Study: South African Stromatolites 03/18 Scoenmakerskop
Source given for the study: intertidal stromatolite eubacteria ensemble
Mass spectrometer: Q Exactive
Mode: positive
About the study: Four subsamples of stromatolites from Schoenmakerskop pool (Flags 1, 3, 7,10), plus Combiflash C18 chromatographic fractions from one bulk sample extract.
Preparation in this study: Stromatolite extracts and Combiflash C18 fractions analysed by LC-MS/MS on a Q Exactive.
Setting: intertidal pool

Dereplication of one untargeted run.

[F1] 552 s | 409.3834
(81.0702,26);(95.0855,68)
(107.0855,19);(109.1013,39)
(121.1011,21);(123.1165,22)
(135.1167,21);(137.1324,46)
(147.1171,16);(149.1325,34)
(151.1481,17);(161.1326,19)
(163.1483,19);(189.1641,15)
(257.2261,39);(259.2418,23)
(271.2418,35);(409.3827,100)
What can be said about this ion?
Ion formula C30H49+; adduct and structure open.
Fragment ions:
  m/z 81.0702 C6H9+
  m/z 95.0855 C7H11+
  m/z 107.0855 C8H11+
  m/z 109.1013 C8H13+
  m/z 121.1011 C9H13+
  m/z 123.1165 C9H15+
  m/z 135.1167 C10H15+
  m/z 137.1324 C10H17+
  m/z 147.1171 C11H15+
  m/z 149.1325 C11H17+
  m/z 151.1481 C11H19+
  m/z 161.1326 C12H17+
  m/z 163.1483 C12H19+
  m/z 189.1641 C14H21+
  m/z 257.2261 C19H29+ (loss of C11H20)
  m/z 259.2418 C19H31+ (loss of C11H18)
  m/z 271.2418 C20H31+ (loss of C10H18)
  m/z 409.3827 C30H49+ (precursor)

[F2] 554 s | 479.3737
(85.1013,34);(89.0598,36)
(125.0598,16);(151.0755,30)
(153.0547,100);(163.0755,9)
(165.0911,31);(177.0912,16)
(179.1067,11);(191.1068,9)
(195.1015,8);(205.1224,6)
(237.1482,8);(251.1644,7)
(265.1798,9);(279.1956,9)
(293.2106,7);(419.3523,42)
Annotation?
Likely formula C29H50O5 ([M+H]+, ion C29H51O5+).
Fragment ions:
  m/z 85.1013 C6H13+
  m/z 125.0598 C7H9O2+
  m/z 151.0755 C9H11O2+
  m/z 153.0547 C8H9O3+
  m/z 163.0755 C10H11O2+
  m/z 165.0911 C10H13O2+
  m/z 177.0912 C11H13O2+
  m/z 179.1067 C11H15O2+
  m/z 191.1068 C12H15O2+
  m/z 195.1015 C11H15O3+
  m/z 205.1224 C13H17O2+
  m/z 237.1482 C14H21O3+
  m/z 251.1644 C15H23O3+
  m/z 265.1798 C16H25O3+
  m/z 279.1956 C17H27O3+
  m/z 293.2106 C18H29O3+ (loss of C11H22O2)
  m/z 419.3523 C27H47O3+ (loss of C2H4O2)

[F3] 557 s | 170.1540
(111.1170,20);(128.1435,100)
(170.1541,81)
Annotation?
Likely formula C10H19NO ([M+H]+, ion C10H20NO+).
Fragment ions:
  m/z 111.1170 C8H15+ (loss of C2H5NO)
  m/z 128.1435 C8H18N+ (loss of C2H2O)
  m/z 170.1541 C10H20NO+ (precursor)

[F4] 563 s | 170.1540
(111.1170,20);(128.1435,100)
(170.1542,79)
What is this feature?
Likely formula C10H19NO ([M+H]+, ion C10H20NO+).
Fragment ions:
  m/z 111.1170 C8H15+ (loss of C2H5NO)
  m/z 128.1435 C8H18N+ (loss of C2H2O)
  m/z 170.1542 C10H20NO+ (precursor)
Structure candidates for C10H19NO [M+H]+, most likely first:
  N-oct-7-enylacetamide, C=CCCCCCCNC(C)=O (0.30)
  other (0.70)

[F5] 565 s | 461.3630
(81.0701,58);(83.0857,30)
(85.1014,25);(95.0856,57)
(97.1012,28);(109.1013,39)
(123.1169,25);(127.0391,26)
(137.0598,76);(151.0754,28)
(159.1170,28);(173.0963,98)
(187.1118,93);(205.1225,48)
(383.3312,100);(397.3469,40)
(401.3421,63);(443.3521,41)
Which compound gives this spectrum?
Ion formula C29H49O4+; adduct and structure open.
Fragment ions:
  m/z 81.0701 C6H9+
  m/z 83.0857 C6H11+
  m/z 85.1014 C6H13+
  m/z 95.0856 C7H11+
  m/z 97.1012 C7H13+
  m/z 109.1013 C8H13+
  m/z 123.1169 C9H15+
  m/z 127.0391 C6H7O3+
  m/z 137.0598 C8H9O2+
  m/z 151.0754 C9H11O2+
  m/z 159.1170 C12H15+
  m/z 173.0963 C12H13O+
  m/z 187.1118 C13H15O+
  m/z 205.1225 C13H17O2+
  m/z 383.3312 C27H43O+ (loss of C2H6O3)
  m/z 397.3469 C28H45O+ (loss of CH2O2 + H2O)
  m/z 401.3421 C27H45O2+ (loss of C2H4O2)
  m/z 443.3521 C29H47O3+ (loss of H2O)

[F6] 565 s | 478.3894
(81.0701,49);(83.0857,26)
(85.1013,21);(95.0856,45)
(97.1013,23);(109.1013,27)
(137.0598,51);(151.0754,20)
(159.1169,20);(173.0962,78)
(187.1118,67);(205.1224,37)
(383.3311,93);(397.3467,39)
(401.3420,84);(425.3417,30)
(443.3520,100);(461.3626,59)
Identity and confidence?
Ion formula C29H52NO4+; adduct and structure open.
Fragment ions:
  m/z 81.0701 C6H9+
  m/z 83.0857 C6H11+
  m/z 85.1013 C6H13+
  m/z 95.0856 C7H11+
  m/z 97.1013 C7H13+
  m/z 109.1013 C8H13+
  m/z 137.0598 C8H9O2+
  m/z 151.0754 C9H11O2+
  m/z 159.1169 C12H15+
  m/z 173.0962 C12H13O+
  m/z 187.1118 C13H15O+
  m/z 205.1224 C13H17O2+
  m/z 383.3311 C27H43O+ (loss of C2H9NO3)
  m/z 397.3467 C28H45O+ (loss of CH7NO3)
  m/z 401.3420 C27H45O2+ (loss of C2H7NO2)
  m/z 425.3417 C29H45O2+ (loss of 2 H2O + NH3)
  m/z 443.3520 C29H47O3+ (loss of H2O + NH3)
  m/z 461.3626 C29H49O4+ (loss of NH3)

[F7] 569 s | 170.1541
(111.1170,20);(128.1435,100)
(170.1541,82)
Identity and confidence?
Likely formula C10H19NO ([M+H]+, ion C10H20NO+).
Fragment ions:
  m/z 111.1170 C8H15+ (loss of C2H5NO)
  m/z 128.1435 C8H18N+ (loss of C2H2O)
  m/z 170.1541 C10H20NO+ (precursor)

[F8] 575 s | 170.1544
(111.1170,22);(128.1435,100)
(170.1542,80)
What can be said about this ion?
Likely formula C10H19NO ([M+H]+, ion C10H20NO+).
Fragment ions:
  m/z 111.1170 C8H15+ (loss of C2H5NO)
  m/z 128.1435 C8H18N+ (loss of C2H2O)
  m/z 170.1542 C10H20NO+ (precursor)

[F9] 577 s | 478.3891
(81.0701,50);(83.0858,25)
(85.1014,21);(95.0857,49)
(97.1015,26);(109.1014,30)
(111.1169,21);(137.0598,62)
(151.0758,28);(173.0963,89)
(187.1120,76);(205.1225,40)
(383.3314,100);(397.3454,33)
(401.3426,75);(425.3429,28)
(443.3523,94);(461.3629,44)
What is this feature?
Ion formula C29H52NO4+; adduct and structure open.
Fragment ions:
  m/z 81.0701 C6H9+
  m/z 83.0858 C6H11+
  m/z 85.1014 C6H13+
  m/z 95.0857 C7H11+
  m/z 97.1015 C7H13+
  m/z 109.1014 C8H13+
  m/z 111.1169 C8H15+
  m/z 137.0598 C8H9O2+
  m/z 151.0758 C9H11O2+
  m/z 173.0963 C12H13O+
  m/z 187.1120 C13H15O+
  m/z 205.1225 C13H17O2+
  m/z 383.3314 C27H43O+ (loss of C2H9NO3)
  m/z 397.3454 C28H45O+ (loss of CH7NO3)
  m/z 401.3426 C27H45O2+ (loss of C2H7NO2)
  m/z 425.3429 C29H45O2+ (loss of 2 H2O + NH3)
  m/z 443.3523 C29H47O3+ (loss of H2O + NH3)
  m/z 461.3629 C29H49O4+ (loss of NH3)

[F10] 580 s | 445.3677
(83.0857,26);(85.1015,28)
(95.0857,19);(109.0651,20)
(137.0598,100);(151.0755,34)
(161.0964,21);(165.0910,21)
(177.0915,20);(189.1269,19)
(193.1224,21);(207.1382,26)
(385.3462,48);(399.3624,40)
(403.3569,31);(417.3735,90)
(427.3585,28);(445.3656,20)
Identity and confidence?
Ion formula C29H49O3+; adduct and structure open.
Fragment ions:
  m/z 83.0857 C6H11+
  m/z 85.1015 C6H13+
  m/z 95.0857 C7H11+
  m/z 109.0651 C7H9O+
  m/z 137.0598 C8H9O2+
  m/z 151.0755 C9H11O2+
  m/z 161.0964 C11H13O+
  m/z 165.0910 C10H13O2+
  m/z 177.0915 C11H13O2+
  m/z 189.1269 C13H17O+
  m/z 193.1224 C12H17O2+
  m/z 207.1382 C13H19O2+
  m/z 385.3462 C27H45O+ (loss of C2H4O2)
  m/z 399.3624 C28H47O+ (loss of CH2O2)
  m/z 403.3569 C27H47O2+ (loss of C2H2O)
  m/z 417.3735 C28H49O2+ (loss of CO)
  m/z 427.3585 C29H47O2+ (loss of H2O)
  m/z 445.3656 C29H49O3+ (precursor)

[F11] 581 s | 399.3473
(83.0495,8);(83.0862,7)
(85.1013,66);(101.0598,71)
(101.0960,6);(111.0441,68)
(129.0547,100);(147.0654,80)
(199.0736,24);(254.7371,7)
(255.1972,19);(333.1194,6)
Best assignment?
Level 3: related to the [M+H]+ ion of Di(2-ethylhexyl) adipate, CCCCC(CC)COC(=O)CCCCC(=O)OCC(CC)CCCC, with +C2H4 (+28.0313 Da). Ion C24H47O4+, neutral C24H46O4. The link is tentative.
Fragment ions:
  m/z 83.0495 C5H7O+
  m/z 83.0862 C6H11+
  m/z 85.1013 C6H13+
  m/z 101.0598 C5H9O2+
  m/z 111.0441 C6H7O2+
  m/z 129.0547 C6H9O3+
  m/z 147.0654 C6H11O4+

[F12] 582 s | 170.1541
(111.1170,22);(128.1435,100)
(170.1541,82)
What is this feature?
Likely formula C10H19NO ([M+H]+, ion C10H20NO+).
Fragment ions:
  m/z 111.1170 C8H15+ (loss of C2H5NO)
  m/z 128.1435 C8H18N+ (loss of C2H2O)
  m/z 170.1541 C10H20NO+ (precursor)
Structure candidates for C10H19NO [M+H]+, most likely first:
  N-oct-7-enylacetamide, C=CCCCCCCNC(C)=O (0.30)
  other (0.70)

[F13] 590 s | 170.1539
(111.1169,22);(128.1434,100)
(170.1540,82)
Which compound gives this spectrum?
Likely formula C10H19NO ([M+H]+, ion C10H20NO+).
Fragment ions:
  m/z 111.1169 C8H15+ (loss of C2H5NO)
  m/z 128.1434 C8H18N+ (loss of C2H2O)
  m/z 170.1540 C10H20NO+ (precursor)
Structure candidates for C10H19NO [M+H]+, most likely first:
  N-oct-7-enylacetamide, C=CCCCCCCNC(C)=O (0.30)
  other (0.70)

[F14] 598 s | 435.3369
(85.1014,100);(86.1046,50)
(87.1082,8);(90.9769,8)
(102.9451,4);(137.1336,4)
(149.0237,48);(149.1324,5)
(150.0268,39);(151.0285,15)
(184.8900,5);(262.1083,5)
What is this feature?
Unknown.

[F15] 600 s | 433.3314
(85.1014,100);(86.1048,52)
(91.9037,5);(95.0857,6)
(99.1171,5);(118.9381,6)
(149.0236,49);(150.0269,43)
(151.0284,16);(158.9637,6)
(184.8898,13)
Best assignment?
Ion formula C27H45O4+; adduct and structure open.
Fragment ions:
  m/z 85.1014 C6H13+
  m/z 95.0857 C7H11+
  m/z 99.1171 C7H15+
  m/z 149.0236 C8H5O3+
Structure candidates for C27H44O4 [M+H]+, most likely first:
  2-O-decyl 1-O-nonyl benzene-1,2-dicarboxylate, CCCCCCCCCCOC(=O)c1ccccc1C(=O)OCCCCCCCCC (0.09)
  CC(CCCOC(=O)c1ccccc1C(=O)OCCC(C)CC(C)(C)C)CC(C)(C)C (in silico) (0.04)
  other (0.87)

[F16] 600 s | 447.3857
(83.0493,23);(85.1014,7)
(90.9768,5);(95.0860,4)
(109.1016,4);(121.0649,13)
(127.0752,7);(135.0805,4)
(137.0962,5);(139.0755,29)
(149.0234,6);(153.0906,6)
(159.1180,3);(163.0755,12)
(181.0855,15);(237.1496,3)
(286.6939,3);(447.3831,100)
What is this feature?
Likely formula C29H50O3 ([M+H]+, ion C29H51O3+).
Fragment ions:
  m/z 83.0493 C5H7O+
  m/z 85.1014 C6H13+
  m/z 95.0860 C7H11+
  m/z 109.1016 C8H13+
  m/z 121.0649 C8H9O+
  m/z 127.0752 C7H11O2+
  m/z 135.0805 C9H11O+
  m/z 137.0962 C9H13O+
  m/z 139.0755 C8H11O2+
  m/z 153.0906 C9H13O2+
  m/z 159.1180 C12H15+
  m/z 163.0755 C10H11O2+
  m/z 181.0855 C10H13O3+
  m/z 237.1496 C14H21O3+
  m/z 447.3831 C29H51O3+ (precursor)
Structure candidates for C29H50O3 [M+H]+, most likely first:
  CC1=C(C)C(=O)C2(CCC(C)CCCC(C)CCCC(C)CCCC(C)C)OC2(C)C1=O (0.18)
  CC1=C(C)C2=C(CCC(C)(CCCC(C)CCCC(C)CCCC(C)C)O2)C(C)(O)C1=O (0.12)
  CC1=C(C)C(C)(O)C(=O)C2=C1OC(C)(CCCC(C)CCCC(C)CCCC(C)C)CC2 (0.07)
  other (0.63)

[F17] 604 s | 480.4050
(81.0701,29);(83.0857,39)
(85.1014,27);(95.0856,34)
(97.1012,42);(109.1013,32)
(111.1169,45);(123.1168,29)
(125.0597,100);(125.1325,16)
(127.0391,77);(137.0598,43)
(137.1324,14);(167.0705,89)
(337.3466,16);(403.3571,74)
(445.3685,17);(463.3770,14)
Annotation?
Likely formula C29H50O4 ([M+NH4]+, ion C29H54NO4+).
Fragment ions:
  m/z 81.0701 C6H9+
  m/z 83.0857 C6H11+
  m/z 85.1014 C6H13+
  m/z 95.0856 C7H11+
  m/z 97.1012 C7H13+
  m/z 109.1013 C8H13+
  m/z 111.1169 C8H15+
  m/z 123.1168 C9H15+
  m/z 125.0597 C7H9O2+
  m/z 125.1325 C9H17+
  m/z 127.0391 C6H7O3+
  m/z 137.0598 C8H9O2+
  m/z 137.1324 C10H17+
  m/z 167.0705 C9H11O3+
  m/z 337.3466 C23H45O+ (loss of C6H9NO3)
  m/z 403.3571 C27H47O2+ (loss of C2H7NO2)
  m/z 445.3685 C29H49O3+ (loss of H2O + NH3)
  m/z 463.3770 C29H51O4+ (loss of NH3)
Structure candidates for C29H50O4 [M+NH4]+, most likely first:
  Alpha-Tocospiro A, CC(=O)C1(O)C(C)=C(C)C(=O)C12CCC(C)(CCCC(C)CCCC(C)CCCC(C)C)O2 (0.34)
  other (0.66)

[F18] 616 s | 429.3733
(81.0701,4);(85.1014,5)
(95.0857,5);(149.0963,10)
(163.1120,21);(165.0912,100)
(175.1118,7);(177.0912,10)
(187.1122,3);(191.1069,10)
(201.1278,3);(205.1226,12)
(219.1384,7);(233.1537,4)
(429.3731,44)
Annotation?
Ion formula C29H49O2+; adduct and structure open. Likely class: Prenol lipids.
Fragment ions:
  m/z 81.0701 C6H9+
  m/z 85.1014 C6H13+
  m/z 95.0857 C7H11+
  m/z 149.0963 C10H13O+
  m/z 163.1120 C11H15O+
  m/z 165.0912 C10H13O2+
  m/z 175.1118 C12H15O+
  m/z 177.0912 C11H13O2+
  m/z 191.1069 C12H15O2+
  m/z 205.1226 C13H17O2+
  m/z 219.1384 C14H19O2+
  m/z 429.3731 C29H49O2+ (precursor)

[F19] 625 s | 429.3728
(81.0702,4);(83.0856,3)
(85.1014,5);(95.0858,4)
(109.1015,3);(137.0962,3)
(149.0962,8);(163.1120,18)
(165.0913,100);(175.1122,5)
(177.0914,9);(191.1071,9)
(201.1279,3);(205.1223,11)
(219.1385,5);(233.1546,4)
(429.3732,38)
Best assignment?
Ion formula C29H49O2+; adduct and structure open.
Fragment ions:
  m/z 81.0702 C6H9+
  m/z 85.1014 C6H13+
  m/z 95.0858 C7H11+
  m/z 149.0962 C10H13O+
  m/z 163.1120 C11H15O+
  m/z 165.0913 C10H13O2+
  m/z 175.1122 C12H15O+
  m/z 177.0914 C11H13O2+
  m/z 191.1071 C12H15O2+
  m/z 205.1223 C13H17O2+
  m/z 219.1385 C14H19O2+
  m/z 429.3732 C29H49O2+ (precursor)
Structure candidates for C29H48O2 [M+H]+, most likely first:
  Cc1c(C)c2c(c(C)c1O)CCC(C)(C=CCC(C)CCCC(C)CCCC(C)C)O2 (0.26)
  other (0.74)

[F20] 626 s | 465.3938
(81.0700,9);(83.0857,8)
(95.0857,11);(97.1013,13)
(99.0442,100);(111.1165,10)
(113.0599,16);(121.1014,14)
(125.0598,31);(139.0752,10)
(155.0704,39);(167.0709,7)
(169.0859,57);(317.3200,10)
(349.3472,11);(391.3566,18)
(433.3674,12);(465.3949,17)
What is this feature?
Precursor ion composition C29H53O4+; no structure assigned.
Fragment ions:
  m/z 81.0700 C6H9+
  m/z 83.0857 C6H11+
  m/z 95.0857 C7H11+
  m/z 97.1013 C7H13+
  m/z 99.0442 C5H7O2+
  m/z 111.1165 C8H15+
  m/z 113.0599 C6H9O2+
  m/z 121.1014 C9H13+
  m/z 125.0598 C7H9O2+
  m/z 139.0752 C8H11O2+
  m/z 155.0704 C8H11O3+
  m/z 167.0709 C9H11O3+
  m/z 169.0859 C9H13O3+
  m/z 317.3200 C23H41+ (loss of C6H12O4)
  m/z 349.3472 C24H45O+ (loss of C5H8O3)
  m/z 391.3566 C26H47O2+ (loss of C3H6O2)
  m/z 433.3674 C28H49O3+ (loss of CH4O)
  m/z 465.3949 C29H53O4+ (precursor)
